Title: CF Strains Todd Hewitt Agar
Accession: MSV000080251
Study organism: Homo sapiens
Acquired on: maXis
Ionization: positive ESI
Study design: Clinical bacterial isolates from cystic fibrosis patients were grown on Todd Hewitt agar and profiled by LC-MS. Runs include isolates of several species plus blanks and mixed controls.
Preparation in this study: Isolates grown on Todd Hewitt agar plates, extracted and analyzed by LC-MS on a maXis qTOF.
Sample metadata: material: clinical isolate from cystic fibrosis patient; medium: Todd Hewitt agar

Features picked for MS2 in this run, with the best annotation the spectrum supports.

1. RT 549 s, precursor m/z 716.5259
strong (>30%): 575.504 [C37H67O4+ (loss of C2H8NO4P)]
medium (5-30%): 119.090 122.104 162.909 195.178 237.229 273.243 [C16H33O3+] 304.991 339.287 [C21H39O3+] 352.008 414.346 445.716 576.508 577.510
Result: [M+H]+ of PE 34:2, C39H74NO8P (rule-based lipid annotation). Sum composition; the individual chains are not resolved.

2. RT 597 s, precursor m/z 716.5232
strong (>30%): 575.504 [C37H67O4+ (loss of C2H8NO4P)]
medium (5-30%): 99.079 [C6H11O+] 109.102 121.098 149.133 [C11H17+] 182.083 260.199 [C17H26NO+] 267.278 311.278 472.336 [C22H51NO7P+] 576.505 577.507 578.524 671.457 [C37H68O8P+ (loss of C2H7N)]
Result: [M+H]+ of PE 34:2, C39H74NO8P (rule-based lipid annotation). Sum composition; the individual chains are not resolved.

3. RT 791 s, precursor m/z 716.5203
strong (>30%): 226.949 575.499 [C37H67O4+ (loss of C2H8NO4P)] 576.506 [C33H71NO4P+ (loss of C6H4O4)]
medium (5-30%): 120.968 [C2H2O4P+] 141.130 155.014 164.007 216.940 219.209 [C16H27+] 239.232 243.942 280.266 575.584 713.492
Result: Level 3: PE 34:2 | C39H74NO8P | [M+H]+. Sum composition; the individual chains are not resolved.

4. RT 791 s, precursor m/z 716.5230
strong (>30%): 575.504 [C37H67O4+ (loss of C2H8NO4P)] 576.511 [C33H71NO4P+ (loss of C6H4O4)]
medium (5-30%): 109.102 [C8H13+] 120.966 123.117 [C9H15+] 158.963 226.955 294.866 550.486 571.462 572.466 [C36H62NO4+ (loss of C3H13O4P)] 575.609 669.451 713.490
Result: Lipid: PE 34:2 (C39H74NO8P, [M+H]+). Only the total of carbons and double bonds is known.
